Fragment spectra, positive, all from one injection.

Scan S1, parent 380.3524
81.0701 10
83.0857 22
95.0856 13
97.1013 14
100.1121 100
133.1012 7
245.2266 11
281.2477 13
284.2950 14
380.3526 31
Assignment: Ion formula probably C24H46NO2+. Estimated probability 0.88. Retention 355 s.
Annotated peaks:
m/z 81.0701 C6H9+
m/z 83.0857 C6H11+
m/z 95.0856 C7H11+
m/z 97.1013 C7H13+
m/z 100.1121 C6H14N+
m/z 133.1012 C10H13+
m/z 281.2477 C18H33O2+ (loss of C6H13N)
m/z 284.2950 C18H38NO+ (loss of C6H8O)
m/z 380.3526 C24H46NO2+ (precursor)

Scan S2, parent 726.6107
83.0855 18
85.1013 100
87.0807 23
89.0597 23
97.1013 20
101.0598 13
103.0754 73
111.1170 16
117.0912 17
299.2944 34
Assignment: C39H84NO10+; most likely C39H80O10 as [M+NH4]+. No structure assigned. Estimated probability 0.98. Retention 391 s.
Candidates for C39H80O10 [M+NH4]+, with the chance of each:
0.05 CCCCCCCCCCCCCCOCC(C)OCC(C)OCC(C)OCC(C)OCC(C)OCC(C)OCC(C)OCCOCCO (in silico)
0.05 CCCCCCCCCCCCCCCOCC(C)OCC(C)OCC(C)OCC(C)OCC(C)OCC(C)OCCOCCOCCO
0.90 not listed
Annotated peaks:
m/z 83.0855 C6H11+
m/z 85.1013 C6H13+
m/z 87.0807 C5H11O+
m/z 97.1013 C7H13+
m/z 101.0598 C5H9O2+
m/z 103.0754 C5H11O2+
m/z 111.1170 C8H15+
m/z 117.0912 C6H13O2+
m/z 299.2944 C19H39O2+

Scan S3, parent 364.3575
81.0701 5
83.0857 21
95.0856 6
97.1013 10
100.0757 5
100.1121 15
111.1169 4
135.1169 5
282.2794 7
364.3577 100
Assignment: The ion is C24H46NO+. Estimated probability 0.97. Retention 364 s.
Annotated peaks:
m/z 81.0701 C6H9+
m/z 83.0857 C6H11+
m/z 95.0856 C7H11+
m/z 97.1013 C7H13+
m/z 100.0757 C5H10NO+
m/z 100.1121 C6H14N+
m/z 111.1169 C8H15+
m/z 135.1169 C10H15+
m/z 282.2794 C18H36NO+ (loss of C6H10)
m/z 364.3577 C24H46NO+ (precursor)

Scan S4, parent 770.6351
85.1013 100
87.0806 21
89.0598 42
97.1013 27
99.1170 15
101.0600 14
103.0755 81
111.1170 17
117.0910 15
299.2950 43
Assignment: C41H88NO11+; most likely C41H84O11 as [M+NH4]+. No structure assigned. Likely class: Organooxygen compounds. Estimated probability 0.93. Retention 388 s.
Annotated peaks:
m/z 85.1013 C6H13+
m/z 87.0806 C5H11O+
m/z 97.1013 C7H13+
m/z 99.1170 C7H15+
m/z 101.0600 C5H9O2+
m/z 103.0755 C5H11O2+
m/z 111.1170 C8H15+
m/z 117.0910 C6H13O2+
m/z 299.2950 C19H39O2+

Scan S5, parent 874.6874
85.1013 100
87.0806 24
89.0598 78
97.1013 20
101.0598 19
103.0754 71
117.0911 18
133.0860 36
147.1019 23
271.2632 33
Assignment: C45H96NO14+; most likely C45H92O14 as [M+NH4]+. No structure assigned. Likely class: Organooxygen compounds. Estimated probability 0.95. Retention 361 s.
Annotated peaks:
m/z 85.1013 C6H13+
m/z 87.0806 C5H11O+
m/z 89.0598 C4H9O2+
m/z 97.1013 C7H13+
m/z 101.0598 C5H9O2+
m/z 103.0754 C5H11O2+
m/z 117.0911 C6H13O2+
m/z 133.0860 C6H13O3+
m/z 147.1019 C7H15O3+
m/z 271.2632 C17H35O2+

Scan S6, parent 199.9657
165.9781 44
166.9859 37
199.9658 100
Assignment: C7H6NS3+; most likely C7H5NS3 as [M+H]+. No structure assigned. Estimated probability 0.95. Retention 370 s.
Candidates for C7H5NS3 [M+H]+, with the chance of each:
0.31 2-(disulfanyl)-1,3-benzothiazole, SSc1nc2ccccc2s1
0.69 not listed
Annotated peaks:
m/z 165.9781 C7H4NS2+ (loss of H2S)
m/z 166.9859 C7H5NS2+•
m/z 199.9658 C7H6NS3+ (precursor)

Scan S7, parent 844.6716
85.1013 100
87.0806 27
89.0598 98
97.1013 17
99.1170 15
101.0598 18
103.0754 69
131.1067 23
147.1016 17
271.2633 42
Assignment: C44H94NO13+; most likely C44H90O13 as [M+NH4]+. No structure assigned. Likely class: Organooxygen compounds. Estimated probability 0.98. Retention 369 s.
Annotated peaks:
m/z 85.1013 C6H13+
m/z 87.0806 C5H11O+
m/z 97.1013 C7H13+
m/z 99.1170 C7H15+
m/z 101.0598 C5H9O2+
m/z 103.0754 C5H11O2+
m/z 131.1067 C7H15O2+
m/z 147.1016 C7H15O3+
m/z 271.2633 C17H35O2+

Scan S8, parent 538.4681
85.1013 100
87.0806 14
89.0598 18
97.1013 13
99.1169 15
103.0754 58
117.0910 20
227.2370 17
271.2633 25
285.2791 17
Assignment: C29H64NO7+; most likely C29H60O7 as [M+NH4]+. No structure assigned. Likely class: Organooxygen compounds. Estimated probability 0.98. Retention 359 s.
Annotated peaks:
m/z 85.1013 C6H13+
m/z 87.0806 C5H11O+
m/z 97.1013 C7H13+
m/z 99.1169 C7H15+
m/z 103.0754 C5H11O2+
m/z 117.0910 C6H13O2+
m/z 227.2370 C15H31O+
m/z 271.2633 C17H35O2+
m/z 285.2791 C18H37O2+

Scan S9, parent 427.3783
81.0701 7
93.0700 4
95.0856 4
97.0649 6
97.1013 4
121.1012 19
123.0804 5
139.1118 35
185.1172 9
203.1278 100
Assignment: C26H51O4+; most likely C26H50O4 as [M+H]+. No structure assigned. Likely class: Fatty Acyls. Estimated probability 0.98. Retention 387 s.
Candidates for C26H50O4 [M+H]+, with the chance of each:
0.23 bis (2ethylhexyl) sebacate, CCCCC(CC)COC(=O)CCCCCCCCC(=O)OCC(CC)CCCC
0.09 Dioctyl sebacate, CCCCCCCCOC(=O)CCCCCCCCC(=O)OCCCCCCCC
0.05 10-O-(2-ethylhexyl) 1-O-octyl decanedioate, CCCCCCCCOC(=O)CCCCCCCCC(=O)OCC(CC)CCCC
0.04 bis(6-methylheptyl) decanedioate, CC(C)CCCCCOC(=O)CCCCCCCCC(=O)OCCCCCC(C)C
0.59 not listed
Annotated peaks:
m/z 81.0701 C6H9+
m/z 93.0700 C7H9+
m/z 95.0856 C7H11+
m/z 97.0649 C6H9O+
m/z 121.1012 C9H13+
m/z 139.1118 C9H15O+
m/z 185.1172 C10H17O3+
m/z 203.1278 C10H19O4+

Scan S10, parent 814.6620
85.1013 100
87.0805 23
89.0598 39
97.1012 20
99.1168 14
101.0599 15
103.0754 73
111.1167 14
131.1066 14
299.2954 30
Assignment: C43H92NO12+; most likely C43H88O12 as [M+NH4]+. No structure assigned. Likely class: Organooxygen compounds. Estimated probability 0.97. Retention 384 s.
Annotated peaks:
m/z 85.1013 C6H13+
m/z 87.0805 C5H11O+
m/z 97.1012 C7H13+
m/z 99.1168 C7H15+
m/z 101.0599 C5H9O2+
m/z 103.0754 C5H11O2+
m/z 111.1167 C8H15+
m/z 131.1066 C7H15O2+
m/z 299.2954 C19H39O2+

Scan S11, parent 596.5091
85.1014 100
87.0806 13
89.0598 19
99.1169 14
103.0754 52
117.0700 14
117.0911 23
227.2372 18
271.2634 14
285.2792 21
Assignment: C32H70NO8+; most likely C32H66O8 as [M+NH4]+. No structure assigned. Likely class: Organooxygen compounds. Estimated probability 0.98. Retention 366 s.
Annotated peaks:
m/z 85.1014 C6H13+
m/z 87.0806 C5H11O+
m/z 99.1169 C7H15+
m/z 103.0754 C5H11O2+
m/z 117.0700 C9H9+
m/z 117.0911 C6H13O2+
m/z 227.2372 C15H31O+
m/z 271.2634 C17H35O2+
m/z 285.2792 C18H37O2+

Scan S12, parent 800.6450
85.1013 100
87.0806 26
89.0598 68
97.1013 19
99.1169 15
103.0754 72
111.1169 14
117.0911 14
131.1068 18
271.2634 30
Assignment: C42H90NO12+; most likely C42H86O12 as [M+NH4]+. No structure assigned. Likely class: Organooxygen compounds. Estimated probability 0.98. Retention 373 s.
Annotated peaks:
m/z 85.1013 C6H13+
m/z 87.0806 C5H11O+
m/z 97.1013 C7H13+
m/z 99.1169 C7H15+
m/z 103.0754 C5H11O2+
m/z 111.1169 C8H15+
m/z 117.0911 C6H13O2+
m/z 131.1068 C7H15O2+
m/z 271.2634 C17H35O2+

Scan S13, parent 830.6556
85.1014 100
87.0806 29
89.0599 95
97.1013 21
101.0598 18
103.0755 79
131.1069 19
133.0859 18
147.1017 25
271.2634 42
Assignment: C43H92NO13+; most likely C43H88O13 as [M+NH4]+. No structure assigned. Likely class: Organooxygen compounds. Estimated probability 0.91. Retention 362 s.
Annotated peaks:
m/z 85.1014 C6H13+
m/z 87.0806 C5H11O+
m/z 89.0599 C4H9O2+
m/z 97.1013 C7H13+
m/z 101.0598 C5H9O2+
m/z 103.0755 C5H11O2+
m/z 131.1069 C7H15O2+
m/z 133.0859 C6H13O3+
m/z 147.1017 C7H15O3+
m/z 271.2634 C17H35O2+

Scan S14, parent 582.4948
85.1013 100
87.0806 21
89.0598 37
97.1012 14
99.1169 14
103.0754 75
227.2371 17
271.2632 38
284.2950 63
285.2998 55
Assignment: The ion is C31H68NO8+. Estimated probability 0.98. Retention 357 s.
Annotated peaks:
m/z 85.1013 C6H13+
m/z 87.0806 C5H11O+
m/z 97.1012 C7H13+
m/z 99.1169 C7H15+
m/z 103.0754 C5H11O2+
m/z 227.2371 C15H31O+
m/z 271.2632 C17H35O2+
m/z 284.2950 C18H38NO+

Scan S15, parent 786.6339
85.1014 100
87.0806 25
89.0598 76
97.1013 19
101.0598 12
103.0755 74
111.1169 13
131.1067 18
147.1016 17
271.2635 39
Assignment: C41H88NO12+; most likely C41H84O12 as [M+NH4]+. No structure assigned. Likely class: Organooxygen compounds. Estimated probability 0.96. Retention 364 s.
Annotated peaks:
m/z 85.1014 C6H13+
m/z 87.0806 C5H11O+
m/z 97.1013 C7H13+
m/z 101.0598 C5H9O2+
m/z 103.0755 C5H11O2+
m/z 111.1169 C8H15+
m/z 131.1067 C7H15O2+
m/z 147.1016 C7H15O3+
m/z 271.2635 C17H35O2+

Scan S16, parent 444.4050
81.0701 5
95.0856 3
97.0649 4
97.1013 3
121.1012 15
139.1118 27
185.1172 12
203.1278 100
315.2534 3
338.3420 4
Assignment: C26H54NO4+; most likely C26H50O4 as [M+NH4]+. No structure assigned. Estimated probability 0.97. Retention 386 s.
Candidates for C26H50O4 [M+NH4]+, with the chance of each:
0.27 Dioctyl sebacate, CCCCCCCCOC(=O)CCCCCCCCC(=O)OCCCCCCCC
0.06 dioctan-3-yl decanedioate, CCCCCC(CC)OC(=O)CCCCCCCCC(=O)OC(CC)CCCCC
0.05 10-O-octan-3-yl 1-O-octyl decanedioate, CCCCCCCCOC(=O)CCCCCCCCC(=O)OC(CC)CCCCC
0.05 bis (2ethylhexyl) sebacate, CCCCC(CC)COC(=O)CCCCCCCCC(=O)OCC(CC)CCCC
0.04 dioctan-2-yl decanedioate, CCCCCCC(C)OC(=O)CCCCCCCCC(=O)OC(C)CCCCCC
0.53 not listed
Annotated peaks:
m/z 81.0701 C6H9+
m/z 121.1012 C9H13+
m/z 139.1118 C9H15O+
m/z 185.1172 C10H17O3+
m/z 203.1278 C10H19O4+
m/z 338.3420 C22H44NO+

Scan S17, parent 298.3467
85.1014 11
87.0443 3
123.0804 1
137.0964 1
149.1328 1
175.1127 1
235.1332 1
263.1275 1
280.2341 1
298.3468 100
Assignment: The ion is C20H44N+. Likely class: Organonitrogen compounds. Estimated probability 0.93. Retention 390 s.
Annotated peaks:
m/z 85.1014 C6H13+
m/z 298.3468 C20H44N+ (precursor)

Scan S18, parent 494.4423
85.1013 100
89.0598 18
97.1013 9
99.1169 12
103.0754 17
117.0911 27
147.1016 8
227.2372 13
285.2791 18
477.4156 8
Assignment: C27H60NO6+; most likely C27H56O6 as [M+NH4]+. No structure assigned. Likely class: Organooxygen compounds. Estimated probability 0.95. Retention 362 s.
Candidates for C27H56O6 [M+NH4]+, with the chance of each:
0.20 CCCCCCCCCCCCOCC(C)OCC(C)OCC(C)OCC(C)OCC(C)O (in silico)
0.07 CCCCCCCCCCCCOC(C)COC(C)COC(C)COC(C)COC(C)CO
0.73 not listed
Annotated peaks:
m/z 85.1013 C6H13+
m/z 97.1013 C7H13+
m/z 99.1169 C7H15+
m/z 103.0754 C5H11O2+
m/z 117.0911 C6H13O2+
m/z 147.1016 C7H15O3+
m/z 227.2372 C15H31O+
m/z 477.4156 C27H57O6+ (loss of NH3)

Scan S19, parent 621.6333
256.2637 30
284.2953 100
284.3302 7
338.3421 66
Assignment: Not annotated. Retention 363 s.

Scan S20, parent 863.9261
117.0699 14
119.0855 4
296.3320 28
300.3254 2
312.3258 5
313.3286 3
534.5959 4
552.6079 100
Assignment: Unknown. Retention 376 s.

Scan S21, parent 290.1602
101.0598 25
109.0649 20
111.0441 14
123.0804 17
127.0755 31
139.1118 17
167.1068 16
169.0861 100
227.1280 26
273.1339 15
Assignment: The ion is C13H24NO6+. Estimated probability 0.95. Retention 391 s.
Annotated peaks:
m/z 101.0598 C5H9O2+
m/z 109.0649 C7H9O+
m/z 111.0441 C6H7O2+
m/z 127.0755 C7H11O2+
m/z 139.1118 C9H15O+
m/z 167.1068 C10H15O2+
m/z 169.0861 C9H13O3+
m/z 227.1280 C12H19O4+ (loss of CH5NO2)
m/z 273.1339 C13H21O6+ (loss of NH3)

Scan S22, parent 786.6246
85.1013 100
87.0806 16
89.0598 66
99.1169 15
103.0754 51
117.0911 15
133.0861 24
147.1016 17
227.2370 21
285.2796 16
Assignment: C41H88NO12+; most likely C41H84O12 as [M+NH4]+. No structure assigned. Likely class: Organooxygen compounds. Estimated probability 0.96. Retention 366 s.
Annotated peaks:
m/z 85.1013 C6H13+
m/z 87.0806 C5H11O+
m/z 99.1169 C7H15+
m/z 103.0754 C5H11O2+
m/z 117.0911 C6H13O2+
m/z 147.1016 C7H15O3+
m/z 227.2370 C15H31O+
m/z 285.2796 C18H37O2+

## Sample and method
Organism or sample type: Marinobacter
Instrument: Q Exactive
Study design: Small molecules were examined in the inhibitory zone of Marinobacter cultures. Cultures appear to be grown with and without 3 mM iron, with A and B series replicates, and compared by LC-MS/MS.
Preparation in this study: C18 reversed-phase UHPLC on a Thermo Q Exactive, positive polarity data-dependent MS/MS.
Sample: treatment: iron 3 mM
Title: Bacterial inhibitory zone exp 20190118
